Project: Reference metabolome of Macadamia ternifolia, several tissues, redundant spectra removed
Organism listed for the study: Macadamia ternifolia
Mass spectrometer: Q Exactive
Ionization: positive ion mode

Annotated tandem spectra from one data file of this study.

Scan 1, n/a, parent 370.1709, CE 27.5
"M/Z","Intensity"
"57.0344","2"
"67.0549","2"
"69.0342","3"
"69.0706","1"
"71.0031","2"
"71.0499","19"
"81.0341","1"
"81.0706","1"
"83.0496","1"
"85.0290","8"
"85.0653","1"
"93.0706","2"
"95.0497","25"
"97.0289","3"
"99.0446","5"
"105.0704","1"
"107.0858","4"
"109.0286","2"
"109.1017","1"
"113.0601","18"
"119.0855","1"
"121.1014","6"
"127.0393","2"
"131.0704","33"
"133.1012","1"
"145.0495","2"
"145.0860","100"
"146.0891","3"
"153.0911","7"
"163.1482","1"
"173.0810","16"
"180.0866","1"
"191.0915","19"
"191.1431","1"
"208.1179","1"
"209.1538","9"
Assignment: Likely formula C14H24O10 ([M+NH4]+, ion C14H28NO10+). Estimated probability 0.96.
Assigned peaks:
71.0499: C4H7O+
85.0290: C4H5O2+
95.0497: C6H7O+
99.0446: C5H7O2+
113.0601: C6H9O2+
121.1014: C9H13+
131.0704: C6H11O3+
145.0860: C7H13O3+
153.0911: C9H13O2+
173.0810: C8H13O4+
191.0915: C8H15O5+
209.1538: C13H21O2+

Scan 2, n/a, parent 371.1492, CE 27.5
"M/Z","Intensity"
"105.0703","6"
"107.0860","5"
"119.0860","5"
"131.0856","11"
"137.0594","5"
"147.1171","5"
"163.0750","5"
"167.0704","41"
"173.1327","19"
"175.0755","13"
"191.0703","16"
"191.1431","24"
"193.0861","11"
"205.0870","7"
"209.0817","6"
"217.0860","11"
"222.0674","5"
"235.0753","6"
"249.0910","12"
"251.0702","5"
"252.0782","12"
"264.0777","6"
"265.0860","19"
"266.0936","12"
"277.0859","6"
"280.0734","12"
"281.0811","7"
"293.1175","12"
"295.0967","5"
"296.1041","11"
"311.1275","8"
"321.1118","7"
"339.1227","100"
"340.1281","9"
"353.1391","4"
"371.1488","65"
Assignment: Composition C21H23O6+; not identified further. Estimated probability 0.94.
Assigned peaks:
105.0703: C8H9+
107.0860: C8H11+
119.0860: C9H11+
131.0856: C10H11+
137.0594: C8H9O2+
147.1171: C11H15+
163.0750: C10H11O2+
167.0704: C9H11O3+
173.1327: C13H17+
175.0755: C11H11O2+
191.0703: C11H11O3+
191.1431: C13H19O+
193.0861: C11H13O3+
205.0870: C12H13O3+
209.0817: C11H13O4+
217.0860: C13H13O3+
235.0753: C16H11O2+
249.0910: C17H13O2+
251.0702: C16H11O3+
252.0782: C16H12O3+•
265.0860: C17H13O3+
266.0936: C17H14O3+•
277.0859: C18H13O3+ loss of C3H10O3
280.0734: C17H12O4+•
281.0811: C17H13O4+ loss of C4H10O2
293.1175: C19H17O3+ loss of C2H6O3
295.0967: C18H15O4+ loss of C3H8O2
296.1041: C18H16O4+•
311.1275: C19H19O4+ loss of C2H4O2
321.1118: C20H17O4+ loss of CH6O2
339.1227: C20H19O5+ loss of CH4O
353.1391: C21H21O5+ loss of H2O
371.1488: precursor

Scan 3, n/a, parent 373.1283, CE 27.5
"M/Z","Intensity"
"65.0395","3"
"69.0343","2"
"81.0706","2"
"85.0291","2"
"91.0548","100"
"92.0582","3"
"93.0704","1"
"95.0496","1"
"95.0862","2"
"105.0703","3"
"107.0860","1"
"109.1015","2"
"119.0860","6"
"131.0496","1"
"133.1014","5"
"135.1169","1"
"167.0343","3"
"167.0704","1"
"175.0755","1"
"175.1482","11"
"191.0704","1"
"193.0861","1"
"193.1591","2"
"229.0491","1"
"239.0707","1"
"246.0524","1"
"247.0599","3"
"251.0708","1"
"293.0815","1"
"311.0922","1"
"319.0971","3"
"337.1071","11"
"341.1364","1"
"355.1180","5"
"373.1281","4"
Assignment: Likely formula C20H20O7 ([M+H]+, ion C20H21O7+). Estimated probability 0.84.
Assigned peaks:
91.0548: C7H7+
119.0860: C9H11+
133.1014: C10H13+
337.1071: C20H17O5+ loss of 2 H2O
355.1180: C20H19O6+ loss of H2O
373.1281: precursor

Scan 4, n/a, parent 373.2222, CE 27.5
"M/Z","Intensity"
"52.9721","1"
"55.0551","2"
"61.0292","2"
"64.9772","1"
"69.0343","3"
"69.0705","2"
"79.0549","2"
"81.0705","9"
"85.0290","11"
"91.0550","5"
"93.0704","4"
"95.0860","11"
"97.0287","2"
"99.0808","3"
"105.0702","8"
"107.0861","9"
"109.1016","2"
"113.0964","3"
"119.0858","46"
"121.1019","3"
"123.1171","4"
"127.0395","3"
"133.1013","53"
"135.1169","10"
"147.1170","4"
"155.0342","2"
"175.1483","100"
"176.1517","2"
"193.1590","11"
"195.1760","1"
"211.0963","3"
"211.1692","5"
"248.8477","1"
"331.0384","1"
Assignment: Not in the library, but it fragments like Linarionoside B (CC1=C(CCC(C)OC2OC(CO)C(O)C(O)C2O)C(C)(C)CC(O)C1) offset by -2.0157 = -H2. So [M+H]+ of C19H32O7. Treat the relationship as a lead only.
Assigned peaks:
69.0343: C4H5O+
79.0549: C6H7+
81.0705: C6H9+
85.0290: C4H5O2+
91.0550: C7H7+
93.0704: C7H9+
95.0860: C7H11+
97.0287: C5H5O2+
99.0808: C6H11O+
105.0702: C8H9+
107.0861: C8H11+
109.1016: C8H13+
113.0964: C7H13O+
119.0858: C9H11+
121.1019: C9H13+
123.1171: C9H15+
127.0395: C6H7O3+
133.1013: C10H13+
135.1169: C10H15+
147.1170: C11H15+
175.1483: C13H19+
193.1590: C13H21O+
211.1692: C13H23O2+

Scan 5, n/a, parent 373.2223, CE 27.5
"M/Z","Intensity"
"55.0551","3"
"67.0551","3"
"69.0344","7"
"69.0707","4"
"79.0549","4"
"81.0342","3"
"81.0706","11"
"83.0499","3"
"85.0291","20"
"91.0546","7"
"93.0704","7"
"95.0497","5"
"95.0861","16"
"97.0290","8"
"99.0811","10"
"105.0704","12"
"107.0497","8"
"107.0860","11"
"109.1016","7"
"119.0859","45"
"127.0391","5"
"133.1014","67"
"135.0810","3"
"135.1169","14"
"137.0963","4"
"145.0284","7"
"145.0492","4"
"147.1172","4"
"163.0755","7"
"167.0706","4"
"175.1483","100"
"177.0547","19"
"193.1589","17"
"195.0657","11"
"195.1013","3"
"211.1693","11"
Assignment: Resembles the [M+H]+ spectrum of Linarionoside B (CC1=C(CCC(C)OC2OC(CO)C(O)C(O)C2O)C(C)(C)CC(O)C1, m/z 375.2377); the precursor differs by -H2. Likely C19H32O7, observed as [M+H]+. Treat the relationship as a lead only.
Assigned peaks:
69.0344: C4H5O+
79.0549: C6H7+
81.0706: C6H9+
83.0499: C5H7O+
85.0291: C4H5O2+
91.0546: C7H7+
93.0704: C7H9+
95.0861: C7H11+
97.0290: C5H5O2+
99.0811: C6H11O+
105.0704: C8H9+
107.0860: C8H11+
109.1016: C8H13+
119.0859: C9H11+
127.0391: C6H7O3+
133.1014: C10H13+
135.1169: C10H15+
137.0963: C9H13O+
145.0492: C6H9O4+
147.1172: C11H15+
175.1483: C13H19+
193.1589: C13H21O+
211.1693: C13H23O2+

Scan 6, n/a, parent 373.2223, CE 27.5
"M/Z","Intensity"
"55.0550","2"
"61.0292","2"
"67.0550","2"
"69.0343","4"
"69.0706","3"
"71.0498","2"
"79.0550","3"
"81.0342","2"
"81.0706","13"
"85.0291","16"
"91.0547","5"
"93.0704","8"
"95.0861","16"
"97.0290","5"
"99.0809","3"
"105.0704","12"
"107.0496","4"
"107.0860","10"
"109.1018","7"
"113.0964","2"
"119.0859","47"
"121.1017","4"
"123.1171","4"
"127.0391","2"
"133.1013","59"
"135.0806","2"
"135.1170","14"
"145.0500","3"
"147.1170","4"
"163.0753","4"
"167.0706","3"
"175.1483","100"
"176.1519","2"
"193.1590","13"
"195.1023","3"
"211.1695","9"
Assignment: Likely formula C19H32O7 ([M+H]+, ion C19H33O7+). Estimated probability 0.90.
Assigned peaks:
69.0343: C4H5O+
81.0706: C6H9+
85.0291: C4H5O2+
91.0547: C7H7+
93.0704: C7H9+
95.0861: C7H11+
97.0290: C5H5O2+
105.0704: C8H9+
107.0496: C7H7O+
107.0860: C8H11+
109.1018: C8H13+
119.0859: C9H11+
123.1171: C9H15+
133.1013: C10H13+
135.1170: C10H15+
163.0753: C10H11O2+
175.1483: C13H19+
193.1590: C13H21O+
211.1695: C13H23O2+

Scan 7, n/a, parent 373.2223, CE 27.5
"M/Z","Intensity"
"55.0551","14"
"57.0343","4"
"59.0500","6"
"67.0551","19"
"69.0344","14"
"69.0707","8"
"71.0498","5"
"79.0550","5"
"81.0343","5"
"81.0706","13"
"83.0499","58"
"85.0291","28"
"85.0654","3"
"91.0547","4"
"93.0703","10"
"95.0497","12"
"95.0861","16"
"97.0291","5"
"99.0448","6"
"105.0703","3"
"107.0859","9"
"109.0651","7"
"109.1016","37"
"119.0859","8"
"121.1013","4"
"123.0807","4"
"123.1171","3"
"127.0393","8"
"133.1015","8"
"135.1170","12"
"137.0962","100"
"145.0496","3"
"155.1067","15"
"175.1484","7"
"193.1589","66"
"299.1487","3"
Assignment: Likely formula C19H32O7 ([M+H]+, ion C19H33O7+). Likely class: Fatty Acyls. Estimated probability 0.82.
Assigned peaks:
55.0551: C4H7+
59.0500: C3H7O+
67.0551: C5H7+
69.0344: C4H5O+
69.0707: C5H9+
71.0498: C4H7O+
79.0550: C6H7+
81.0343: C5H5O+
81.0706: C6H9+
83.0499: C5H7O+
85.0291: C4H5O2+
93.0703: C7H9+
95.0497: C6H7O+
95.0861: C7H11+
97.0291: C5H5O2+
99.0448: C5H7O2+
107.0859: C8H11+
109.0651: C7H9O+
109.1016: C8H13+
119.0859: C9H11+
123.0807: C8H11O+
127.0393: C6H7O3+
133.1015: C10H13+
135.1170: C10H15+
137.0962: C9H13O+
155.1067: C9H15O2+
175.1484: C13H19+
193.1589: C13H21O+

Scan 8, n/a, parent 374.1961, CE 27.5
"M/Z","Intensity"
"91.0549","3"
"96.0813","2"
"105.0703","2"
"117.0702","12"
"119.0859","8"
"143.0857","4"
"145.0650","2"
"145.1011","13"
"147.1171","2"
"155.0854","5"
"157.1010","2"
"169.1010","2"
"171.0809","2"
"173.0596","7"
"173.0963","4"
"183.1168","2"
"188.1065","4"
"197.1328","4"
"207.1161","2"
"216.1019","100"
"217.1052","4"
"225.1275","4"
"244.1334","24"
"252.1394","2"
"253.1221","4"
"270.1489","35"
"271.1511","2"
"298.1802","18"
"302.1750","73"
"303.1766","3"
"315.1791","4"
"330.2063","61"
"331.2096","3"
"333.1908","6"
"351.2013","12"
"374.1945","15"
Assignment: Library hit: Spirotetramat; C21H27NO5; [M+H]+; CCOC(=O)OC1=C(c2cc(C)ccc2C)C(=O)NC12CCC(OC)CC2.
Assigned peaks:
91.0549: C7H7+
96.0813: C6H10N+
105.0703: C8H9+ from *c1cc(C)ccc1C
117.0702: C9H9+
119.0859: C9H11+
143.0857: C11H11+
145.0650: C10H9O+
145.1011: C11H13+
147.1171: C11H15+
155.0854: C12H11+
157.1010: C12H13+
169.1010: C13H13+
173.0596: C11H9O2+
173.0963: C12H13O+
183.1168: C14H15+
188.1065: C12H14NO+
197.1328: C15H17+
216.1019: C13H14NO2+
225.1275: C16H17O+
244.1334: C15H18NO2+
252.1394: C17H18NO+
253.1221: C17H17O2+
270.1489: C17H20NO2+
298.1802: C19H24NO2+ loss of C2H4O3
302.1750: C18H24NO3+ from *OC1=C(c2cc(C)ccc2C)C(=O)NC12CCC(OC)CC2
330.2063: C20H28NO3+ loss of CO2
374.1945: precursor

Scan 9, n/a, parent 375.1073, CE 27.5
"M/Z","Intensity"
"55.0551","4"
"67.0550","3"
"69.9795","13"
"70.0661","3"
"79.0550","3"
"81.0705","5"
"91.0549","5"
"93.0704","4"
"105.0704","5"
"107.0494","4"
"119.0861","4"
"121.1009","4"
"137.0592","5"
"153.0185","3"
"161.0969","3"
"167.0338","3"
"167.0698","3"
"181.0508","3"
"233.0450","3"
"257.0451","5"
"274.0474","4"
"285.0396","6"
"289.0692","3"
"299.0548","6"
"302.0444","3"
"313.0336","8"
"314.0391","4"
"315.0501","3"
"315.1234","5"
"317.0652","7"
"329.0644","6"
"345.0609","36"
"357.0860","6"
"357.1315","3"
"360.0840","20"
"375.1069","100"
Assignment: Likely formula C19H18O8 ([M+H]+, ion C19H19O8+). Likely class: Flavonoids. Estimated probability 0.99.
Assigned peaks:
55.0551: C4H7+
67.0550: C5H7+
79.0550: C6H7+
81.0705: C6H9+
91.0549: C7H7+
93.0704: C7H9+
105.0704: C8H9+
107.0494: C7H7O+
119.0861: C9H11+
121.1009: C9H13+
137.0592: C8H9O2+
153.0185: C7H5O4+
161.0969: C11H13O+
167.0338: C8H7O4+
167.0698: C9H11O3+
181.0508: C9H9O4+
233.0450: C12H9O5+
257.0451: C14H9O5+
274.0474: C14H10O6+•
285.0396: C15H9O6+ loss of C4H10O2
299.0548: C16H11O6+ loss of C3H8O2
315.0501: C16H11O7+ loss of C3H8O
317.0652: C16H13O7+ loss of C3H6O
345.0609: C17H13O8+ loss of C2H6
360.0840: C18H16O8+•
375.1069: precursor

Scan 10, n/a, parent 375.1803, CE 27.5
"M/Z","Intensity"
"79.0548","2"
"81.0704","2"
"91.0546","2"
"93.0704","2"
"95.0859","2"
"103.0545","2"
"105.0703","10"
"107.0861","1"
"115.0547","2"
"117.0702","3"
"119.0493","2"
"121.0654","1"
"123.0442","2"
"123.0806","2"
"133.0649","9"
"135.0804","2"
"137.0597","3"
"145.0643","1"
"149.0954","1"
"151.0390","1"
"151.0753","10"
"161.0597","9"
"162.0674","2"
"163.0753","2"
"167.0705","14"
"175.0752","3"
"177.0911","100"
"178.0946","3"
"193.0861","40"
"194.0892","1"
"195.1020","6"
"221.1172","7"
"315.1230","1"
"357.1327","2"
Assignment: Composition C21H27O6+; not identified further. Estimated probability 0.97.
Assigned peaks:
105.0703: C8H9+
133.0649: C9H9O+
151.0753: C9H11O2+
161.0597: C10H9O2+
167.0705: C9H11O3+
177.0911: C11H13O2+
193.0861: C11H13O3+
195.1020: C11H15O3+
221.1172: C13H17O3+

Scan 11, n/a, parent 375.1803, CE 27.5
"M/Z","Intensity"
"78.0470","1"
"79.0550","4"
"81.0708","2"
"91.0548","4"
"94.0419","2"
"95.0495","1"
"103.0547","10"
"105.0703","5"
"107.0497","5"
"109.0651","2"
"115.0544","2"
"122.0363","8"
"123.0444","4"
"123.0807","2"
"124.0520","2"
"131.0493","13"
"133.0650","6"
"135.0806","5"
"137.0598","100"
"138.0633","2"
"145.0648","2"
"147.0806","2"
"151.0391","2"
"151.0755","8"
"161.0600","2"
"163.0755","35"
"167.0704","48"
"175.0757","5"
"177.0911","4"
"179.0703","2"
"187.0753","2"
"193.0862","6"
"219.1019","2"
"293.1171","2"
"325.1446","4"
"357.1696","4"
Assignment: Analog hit: Secoisolariciresinol | COc1cc(CC(CO)C(CO)Cc2ccc(O)c(OC)c2)ccc1O | [M+H-H2O]+ | delta +30.0106 | +CH2O. Ion formula C21H27O6+. The formula is firmer than the structure.
Assigned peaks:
79.0550: C6H7+
81.0708: C6H9+
91.0548: C7H7+
103.0547: C8H7+
105.0703: C8H9+
107.0497: C7H7O+
109.0651: C7H9O+
131.0493: C9H7O+
133.0650: C9H9O+
135.0806: C9H11O+
137.0598: C8H9O2+
145.0648: C10H9O+
147.0806: C10H11O+
151.0755: C9H11O2+
161.0600: C10H9O2+
163.0755: C10H11O2+
167.0704: C9H11O3+
175.0757: C11H11O2+
177.0911: C11H13O2+
179.0703: C10H11O3+
187.0753: C12H11O2+
193.0862: C11H13O3+
219.1019: C13H15O3+
293.1171: C19H17O3+ loss of C2H10O3
325.1446: C20H21O4+ loss of CH6O2
357.1696: C21H25O5+ loss of H2O

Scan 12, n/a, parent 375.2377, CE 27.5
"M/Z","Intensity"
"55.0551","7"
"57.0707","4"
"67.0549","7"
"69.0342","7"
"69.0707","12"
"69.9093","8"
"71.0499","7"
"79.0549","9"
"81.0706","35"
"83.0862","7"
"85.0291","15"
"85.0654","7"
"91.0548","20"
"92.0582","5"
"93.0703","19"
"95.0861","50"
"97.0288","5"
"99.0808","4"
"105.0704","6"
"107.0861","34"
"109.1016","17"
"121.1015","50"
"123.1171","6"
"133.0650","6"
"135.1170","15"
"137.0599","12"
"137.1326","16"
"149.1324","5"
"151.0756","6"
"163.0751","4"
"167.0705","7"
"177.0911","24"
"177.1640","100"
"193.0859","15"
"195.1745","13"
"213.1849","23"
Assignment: Formula C19H34O7, ion [M+H]+. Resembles Linarionoside B (CC1=C(CCC(C)OC2OC(CO)C(O)C(O)C2O)C(C)(C)CC(O)C1) but not peak for peak; possibly an isomer. Compound class: Lipids and lipid-like molecules > Fatty Acyls.
Assigned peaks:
55.0551: C4H7+
57.0707: C4H9+
67.0549: C5H7+
69.0342: C4H5O+
69.0707: C5H9+
71.0499: C4H7O+
79.0549: C6H7+
81.0706: C6H9+
83.0862: C6H11+
85.0291: C4H5O2+
85.0654: C5H9O+
91.0548: C7H7+
93.0703: C7H9+
95.0861: C7H11+
97.0288: C5H5O2+
99.0808: C6H11O+
105.0704: C8H9+
107.0861: C8H11+
109.1016: C8H13+
121.1015: C9H13+
123.1171: C9H15+
135.1170: C10H15+
137.1326: C10H17+
149.1324: C11H17+
177.1640: C13H21+
195.1745: C13H23O+
213.1849: C13H25O2+

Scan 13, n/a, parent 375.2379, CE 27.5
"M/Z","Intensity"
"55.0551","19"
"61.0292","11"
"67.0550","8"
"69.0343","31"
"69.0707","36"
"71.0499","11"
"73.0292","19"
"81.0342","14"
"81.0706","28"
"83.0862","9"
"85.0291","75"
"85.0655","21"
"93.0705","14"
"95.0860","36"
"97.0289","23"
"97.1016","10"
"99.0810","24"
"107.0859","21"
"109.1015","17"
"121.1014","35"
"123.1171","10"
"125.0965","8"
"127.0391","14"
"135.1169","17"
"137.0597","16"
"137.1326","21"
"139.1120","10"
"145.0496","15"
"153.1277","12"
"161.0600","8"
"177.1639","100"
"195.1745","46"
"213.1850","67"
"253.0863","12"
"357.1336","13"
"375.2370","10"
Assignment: Composition C19H35O7+; not identified further. Estimated probability 1.00.
Assigned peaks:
55.0551: C4H7+
61.0292: C2H5O2+
67.0550: C5H7+
69.0343: C4H5O+
69.0707: C5H9+
71.0499: C4H7O+
73.0292: C3H5O2+
81.0342: C5H5O+
81.0706: C6H9+
83.0862: C6H11+
85.0291: C4H5O2+
85.0655: C5H9O+
93.0705: C7H9+
95.0860: C7H11+
97.0289: C5H5O2+
97.1016: C7H13+
99.0810: C6H11O+
107.0859: C8H11+
109.1015: C8H13+
121.1014: C9H13+
123.1171: C9H15+
125.0965: C8H13O+
127.0391: C6H7O3+
135.1169: C10H15+
137.0597: C8H9O2+
137.1326: C10H17+
139.1120: C9H15O+
145.0496: C6H9O4+
153.1277: C10H17O+
161.0600: C10H9O2+
177.1639: C13H21+
195.1745: C13H23O+
213.1850: C13H25O2+
375.2370: precursor

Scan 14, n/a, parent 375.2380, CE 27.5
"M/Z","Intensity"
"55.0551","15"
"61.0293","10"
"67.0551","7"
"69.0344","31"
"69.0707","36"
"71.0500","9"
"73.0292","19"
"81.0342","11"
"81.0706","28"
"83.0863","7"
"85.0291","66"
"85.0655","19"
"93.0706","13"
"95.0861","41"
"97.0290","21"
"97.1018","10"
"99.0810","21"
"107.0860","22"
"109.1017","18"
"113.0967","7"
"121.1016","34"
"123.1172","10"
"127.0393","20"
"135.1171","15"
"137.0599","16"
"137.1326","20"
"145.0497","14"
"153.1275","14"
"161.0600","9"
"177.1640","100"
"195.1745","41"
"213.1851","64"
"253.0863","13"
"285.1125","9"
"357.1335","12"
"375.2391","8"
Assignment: Composition C19H35O7+; not identified further. Estimated probability 1.00.
Assigned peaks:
55.0551: C4H7+
61.0293: C2H5O2+
67.0551: C5H7+
69.0344: C4H5O+
69.0707: C5H9+
71.0500: C4H7O+
73.0292: C3H5O2+
81.0342: C5H5O+
81.0706: C6H9+
83.0863: C6H11+
85.0291: C4H5O2+
85.0655: C5H9O+
93.0706: C7H9+
95.0861: C7H11+
97.0290: C5H5O2+
97.1018: C7H13+
99.0810: C6H11O+
107.0860: C8H11+
109.1017: C8H13+
113.0967: C7H13O+
121.1016: C9H13+
123.1172: C9H15+
127.0393: C6H7O3+
135.1171: C10H15+
137.0599: C8H9O2+
137.1326: C10H17+
145.0497: C6H9O4+
153.1275: C10H17O+
161.0600: C10H9O2+
177.1640: C13H21+
195.1745: C13H23O+
213.1851: C13H25O2+
375.2391: precursor

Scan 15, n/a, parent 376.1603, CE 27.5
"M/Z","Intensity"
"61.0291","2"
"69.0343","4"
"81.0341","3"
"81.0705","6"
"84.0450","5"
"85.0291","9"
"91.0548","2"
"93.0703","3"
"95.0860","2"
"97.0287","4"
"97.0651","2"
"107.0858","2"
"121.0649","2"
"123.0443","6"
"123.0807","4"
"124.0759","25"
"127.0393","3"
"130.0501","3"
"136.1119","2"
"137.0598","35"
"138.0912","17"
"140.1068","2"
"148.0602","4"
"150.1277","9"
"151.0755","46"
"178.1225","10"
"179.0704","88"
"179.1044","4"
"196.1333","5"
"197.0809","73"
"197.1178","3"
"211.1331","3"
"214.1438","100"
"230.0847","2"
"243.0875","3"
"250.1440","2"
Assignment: Composition C16H26NO9+; not identified further. Estimated probability 0.99.
Assigned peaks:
69.0343: C4H5O+
81.0705: C6H9+
85.0291: C4H5O2+
123.0443: C7H7O2+
123.0807: C8H11O+
137.0598: C8H9O2+
150.1277: C10H16N+
151.0755: C9H11O2+
178.1225: C11H16NO+
179.0704: C10H11O3+
196.1333: C11H18NO2+
197.0809: C10H13O4+
214.1438: C11H20NO3+

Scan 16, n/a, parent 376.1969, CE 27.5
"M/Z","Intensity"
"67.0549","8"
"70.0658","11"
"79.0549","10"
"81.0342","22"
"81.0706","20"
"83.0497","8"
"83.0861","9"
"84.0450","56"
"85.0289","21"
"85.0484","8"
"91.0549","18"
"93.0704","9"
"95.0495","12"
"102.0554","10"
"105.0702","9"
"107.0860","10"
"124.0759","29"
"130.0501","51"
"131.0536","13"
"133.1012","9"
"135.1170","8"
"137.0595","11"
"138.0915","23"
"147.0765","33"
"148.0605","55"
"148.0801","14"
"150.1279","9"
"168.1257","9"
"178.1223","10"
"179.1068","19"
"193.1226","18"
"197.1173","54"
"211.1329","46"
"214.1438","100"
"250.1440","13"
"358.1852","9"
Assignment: Composition C17H30NO8+; not identified further. Likely class: Carboxylic acids and derivatives. Estimated probability 1.00.
Assigned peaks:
67.0549: C5H7+
70.0658: C4H8N+
79.0549: C6H7+
81.0342: C5H5O+
81.0706: C6H9+
83.0497: C5H7O+
83.0861: C6H11+
84.0450: C4H6NO+
85.0289: C4H5O2+
91.0549: C7H7+
93.0704: C7H9+
95.0495: C6H7O+
102.0554: C4H8NO2+
105.0702: C8H9+
107.0860: C8H11+
124.0759: C7H10NO+
130.0501: C5H8NO3+
133.1012: C10H13+
135.1170: C10H15+
137.0595: C8H9O2+
138.0915: C8H12NO+
148.0605: C5H10NO4+
150.1279: C10H16N+
178.1223: C11H16NO+
179.1068: C11H15O2+
193.1226: C12H17O2+
197.1173: C11H17O3+
211.1329: C12H19O3+
214.1438: C11H20NO3+
250.1440: C14H20NO3+

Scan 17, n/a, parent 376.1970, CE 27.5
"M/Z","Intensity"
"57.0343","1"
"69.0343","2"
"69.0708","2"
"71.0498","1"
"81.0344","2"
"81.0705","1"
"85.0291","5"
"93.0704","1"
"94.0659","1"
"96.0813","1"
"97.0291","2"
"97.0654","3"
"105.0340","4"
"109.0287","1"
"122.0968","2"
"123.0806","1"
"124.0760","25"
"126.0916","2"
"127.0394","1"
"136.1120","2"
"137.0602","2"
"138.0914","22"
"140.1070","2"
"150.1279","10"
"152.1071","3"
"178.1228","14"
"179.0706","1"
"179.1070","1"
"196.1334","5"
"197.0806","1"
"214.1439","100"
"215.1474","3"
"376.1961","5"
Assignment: Likely formula C17H29NO8 ([M+H]+, ion C17H30NO8+). Estimated probability 0.95.
Assigned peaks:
85.0291: C4H5O2+
124.0760: C7H10NO+
138.0914: C8H12NO+
150.1279: C10H16N+
178.1228: C11H16NO+
196.1334: C11H18NO2+
214.1439: C11H20NO3+
376.1961: precursor

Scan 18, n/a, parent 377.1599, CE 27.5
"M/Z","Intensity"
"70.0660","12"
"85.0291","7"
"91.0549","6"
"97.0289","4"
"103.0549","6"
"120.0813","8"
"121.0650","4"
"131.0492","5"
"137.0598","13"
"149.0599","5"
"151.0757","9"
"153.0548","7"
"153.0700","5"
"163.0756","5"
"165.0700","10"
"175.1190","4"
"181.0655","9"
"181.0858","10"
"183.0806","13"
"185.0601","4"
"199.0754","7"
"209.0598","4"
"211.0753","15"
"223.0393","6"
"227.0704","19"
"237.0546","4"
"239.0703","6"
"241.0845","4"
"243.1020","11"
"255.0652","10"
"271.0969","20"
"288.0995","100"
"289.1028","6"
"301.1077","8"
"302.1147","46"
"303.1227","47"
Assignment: Level 4: C20H24O7 | [M+H]+.
Assigned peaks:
85.0291: C4H5O2+
91.0549: C7H7+
97.0289: C5H5O2+
103.0549: C8H7+
121.0650: C8H9O+
131.0492: C9H7O+
137.0598: C8H9O2+
149.0599: C9H9O2+
151.0757: C9H11O2+
153.0548: C8H9O3+
153.0700: C12H9+
163.0756: C10H11O2+
165.0700: C13H9+
181.0655: C13H9O+
181.0858: C10H13O3+
183.0806: C13H11O+
185.0601: C12H9O2+
199.0754: C13H11O2+
211.0753: C14H11O2+
227.0704: C14H11O3+
243.1020: C15H15O3+
271.0969: C16H15O4+
288.0995: C16H16O5+•
301.1077: C17H17O5+ loss of C3H8O2
302.1147: C17H18O5+•
303.1227: C17H19O5+ loss of C3H6O2
